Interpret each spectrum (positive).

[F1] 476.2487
#1 85.0290,4 "C4H5O2+"
#2 95.0860,5 "C7H11+"
#3 105.0186,6 "C3H5O4+"
#4 105.0702,9 "C8H9+"
#5 107.0859,7 "C8H11+"
#6 119.0857,51 "C9H11+"
#7 121.1013,3
#8 127.0391,5 "C6H7O3+"
#9 133.1012,22 "C10H13+"
#10 135.1168,3
#11 175.1481,100 "C13H19+"
Result: Ion C22H38NO10+, likely [M+NH4]+ of C22H34O10; structure open. Observed at 226 s.

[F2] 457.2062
#1 107.0859,4 "C8H11+"
#2 121.0650,8 "C8H9O+"
#3 121.1014,5 "C9H13+"
#4 133.1013,5 "C10H13+"
#5 135.0805,4
#6 147.1168,23 "C11H15+"
#7 149.1325,6 "C11H17+"
#8 173.1325,9 "C13H17+"
#9 191.1430,100 "C13H19O+"
#10 209.1536,10 "C13H21O2+"
Result: The ion is C22H33O10+. Observed at 228 s.

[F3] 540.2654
#1 81.0705,41 "C6H9+"
#2 93.0704,8 "C7H9+"
#3 95.0860,16 "C7H11+"
#4 97.1016,7 "C7H13+"
#5 107.0857,3
#6 109.1016,5 "C8H13+"
#7 111.0809,3
#8 123.1170,100 "C9H15+"
#9 133.1012,5 "C10H13+"
#10 141.1275,4 "C9H17O+"
#11 151.1117,31 "C10H15O+"
#12 169.1223,53 "C10H17O2+"
#13 187.1329,24 "C10H19O3+"
#14 343.1751,40 "C17H27O7+"
Result: Ion C23H42NO13+, likely [M+NH4]+ of C23H38O13; structure open. Observed at 228 s.

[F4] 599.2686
#1 137.0599,5 "C8H9O2+"
#2 201.0370,18 "C6H10NaO6+"
#3 203.0527,31 "C6H12NaO6+"
#4 217.0313,3
#5 219.0475,7 "C6H12NaO7+"
#6 379.0846,9 "C12H20NaO12+"
#7 403.2100,3
#8 405.2248,35 "C21H34NaO6+"
#9 407.2409,13 "C21H36NaO6+"
#10 421.2192,7 "C21H34NaO7+"
#11 423.2352,94 "C21H36NaO7+"
#12 581.2558,5
#13 599.2672,100 "C27H44NaO13+ precursor"
Result: Ion C27H44NaO13+, likely [M+Na]+ of C27H44O13; structure open. Observed at 229 s.

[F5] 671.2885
#1 81.0705,16 "C6H9+"
#2 83.0860,7 "C6H11+"
#3 95.0860,22 "C7H11+"
#4 109.1015,15 "C8H13+"
#5 123.1171,10 "C9H15+"
#6 137.1324,8 "C10H17+"
#7 147.0440,13 "C9H7O2+"
#8 149.1326,9 "C11H17+"
#9 177.0546,10 "C10H9O3+"
#10 243.0476,8 "C8H12NaO7+"
#11 245.0632,13 "C8H14NaO7+"
#12 287.0373,37 "C9H12NaO9+"
#13 289.0528,90 "C9H14NaO9+"
#14 293.2834,13
#15 311.2939,11
#16 405.2245,53 "C21H34NaO6+"
#17 407.2405,37 "C21H36NaO6+"
#18 423.2355,22 "C21H36NaO7+"
#19 447.2348,23 "C23H36NaO7+"
#20 491.2251,46 "C24H36NaO9+"
#21 627.2991,21 "C29H48NaO13+ (CO2 lost)"
#22 671.2881,100 "C30H48NaO15+ precursor"
Result: Ion C30H48NaO15+, likely [M+Na]+ of C30H48O15; structure open. Observed at 229 s.

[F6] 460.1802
#1 81.0341,12 "C5H5O+"
#2 85.0290,57 "C4H5O2+"
#3 87.0083,15 "C3H3O3+"
#4 97.0289,27 "C5H5O2+"
#5 99.0445,13 "C5H7O2+"
#6 105.0187,26 "C3H5O4+"
#7 107.0496,9 "C7H7O+"
#8 108.0447,14
#9 109.0288,25 "C6H5O2+"
#10 126.0553,6
#11 127.0392,49 "C6H7O3+"
#12 135.0808,5 "C9H11O+"
#13 145.0496,20 "C6H9O4+"
#14 154.0625,9
#15 159.0288,19 "C6H7O5+"
#16 163.0753,41 "C10H11O2+"
#17 167.0699,6 "C9H11O3+"
#18 177.0549,5 "C10H9O3+"
#19 195.1017,100 "C11H15O3+"
#20 200.1287,5 "C10H18NO3+"
#21 231.0494,8 "C9H11O7+"
#22 248.0767,5 "C9H14NO7+"
Result: Ion C20H30NO11+, likely [M+NH4]+ of C20H26O11; structure open. Observed at 232 s.
Possible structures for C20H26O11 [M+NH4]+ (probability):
- C=CCc1cc(OC)c(OC2OC(COC(=O)CC(=O)O)C(O)C(O)C2O)c(OC)c1 (in silico) (11%)
- none of these (89%)

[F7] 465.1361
#1 81.0705,2
#2 121.1011,2
#3 167.0322,2
#4 190.1665,2
#5 201.0520,2
#6 216.0755,33 "C11H13NaO3+•"
#7 217.0835,22 "C11H14NaO3+"
#8 227.0525,5 "C8H12NaO6+"
#9 271.0424,7 "C9H12NaO8+"
#10 379.1362,12 "C17H24NaO8+ (C3H2O3 lost)"
#11 390.1281,3
#12 403.1349,3
#13 421.1463,60 "C19H26NaO9+ (CO2 lost)"
#14 434.1169,2
#15 465.1361,100 "C20H26NaO11+ precursor"
Result: Ion C20H26NaO11+, likely [M+Na]+ of C20H26O11; structure open. Observed at 235 s.
Possible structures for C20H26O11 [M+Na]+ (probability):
- CC=Cc1cc(OC)c(OC2OC(COC(=O)CC(=O)O)C(O)C(O)C2O)c(OC)c1 (in silico) (18%)
- none of these (82%)

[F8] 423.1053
#1 201.0369,17 "C6H10NaO6+"
#2 203.0525,16 "C6H12NaO6+"
#3 245.1874,3
#4 279.0263,8 "C14H8NaO5+"
#5 307.0211,33 "C15H8NaO6+"
#6 308.0289,14 "C15H9NaO6+•"
#7 405.0943,100 "C21H18NaO7+ (H2O lost)"
#8 423.1056,32 "C21H20NaO8+ precursor"
Result: Best ion formula, uncertain: C21H20NaO8+. Observed at 240 s.

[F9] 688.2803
#1 81.0704,3
#2 93.0703,3
#3 97.0652,4 "C6H9O+"
#4 107.0859,37 "C8H11+"
#5 121.1015,4
#6 127.0391,4 "C6H7O3+"
#7 135.0805,27 "C9H11O+"
#8 137.0598,6 "C8H9O2+"
#9 147.0440,3
#10 149.0961,3
#11 153.0910,17 "C9H13O2+"
#12 163.0753,100 "C10H11O2+"
#13 181.0860,24 "C10H13O3+"
#14 193.0854,4
#15 249.1131,3
#16 307.1177,6 "C16H19O6+"
#17 309.1330,31 "C16H21O6+"
#18 325.1281,10 "C16H21O7+"
#19 327.1435,35 "C16H23O7+"
Result: Ion C31H46NO16+, likely [M+NH4]+ of C31H42O16; structure open. Observed at 241 s.

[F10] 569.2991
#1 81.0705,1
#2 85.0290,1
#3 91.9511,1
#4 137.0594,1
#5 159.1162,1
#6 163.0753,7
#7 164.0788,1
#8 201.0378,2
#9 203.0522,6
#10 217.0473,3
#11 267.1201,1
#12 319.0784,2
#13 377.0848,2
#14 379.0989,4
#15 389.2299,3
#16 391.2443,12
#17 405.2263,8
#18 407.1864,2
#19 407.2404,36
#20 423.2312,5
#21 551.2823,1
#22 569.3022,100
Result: No confident match or formula. Observed at 241 s.

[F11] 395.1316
#1 81.0705,9 "C6H9+"
#2 85.0289,7 "C4H5O2+"
#3 93.0702,6 "C7H9+"
#4 95.0862,7 "C7H11+"
#5 105.0186,8 "C3H5O4+"
#6 105.0702,11 "C8H9+"
#7 107.0859,13 "C8H11+"
#8 109.1013,7 "C8H13+"
#9 119.0857,10 "C9H11+"
#10 123.1171,6 "C9H15+"
#11 127.0394,6 "C6H7O3+"
#12 133.1014,10 "C10H13+"
#13 147.0440,12 "C9H7O2+"
#14 147.1167,10 "C11H15+"
#15 161.1327,6 "C12H17+"
#16 163.1480,7 "C12H19+"
#17 203.1792,13
#18 209.1149,24 "C10H18NaO3+"
#19 215.0530,8 "C7H12NaO6+"
#20 221.0784,80 "C10H14NaO4+"
#21 305.1356,40 "C15H22NaO5+ (C2H2O4 lost)"
#22 395.1313,100 "C17H24NaO9+ precursor"
Result: Ion C17H24NaO9+, likely [M+Na]+ of C17H24O9; structure open. Observed at 246 s.

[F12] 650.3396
#1 81.0704,47 "C6H9+"
#2 85.0290,80 "C4H5O2+"
#3 93.0704,25 "C7H9+"
#4 95.0861,72 "C7H11+"
#5 105.0703,60 "C8H9+"
#6 107.0859,73 "C8H11+"
#7 109.0287,20 "C6H5O2+"
#8 109.1017,67 "C8H13+"
#9 111.0443,18 "C6H7O2+"
#10 119.0860,46 "C9H11+"
#11 121.1017,30 "C9H13+"
#12 123.1173,20 "C9H15+"
#13 127.0392,28 "C6H7O3+"
#14 129.0551,22 "C6H9O3+"
#15 133.1014,41 "C10H13+"
#16 135.1171,20 "C10H15+"
#17 145.0497,36 "C6H9O4+"
#18 147.1169,72 "C11H15+"
#19 161.1326,24 "C12H17+"
#20 163.0750,17 "C10H11O2+"
#21 203.1795,100 "C15H23+"
#22 231.0498,84 "C9H11O7+"
Result: Ion C30H52NO14+, likely [M+NH4]+ of C30H48O14; structure open. Class: Prenol lipids. Observed at 247 s.

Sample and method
Organism: Stachytarpheta cayennensis
MS platform: Q Exactive
Preparation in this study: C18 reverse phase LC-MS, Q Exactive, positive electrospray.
Sample: material: plant; latitude and longitude as deposited: 21.64 N, 158.06 W; method: C18 reverse phase, positive mode, Q Exactive; extract: methanol-water (4:1)
Dataset: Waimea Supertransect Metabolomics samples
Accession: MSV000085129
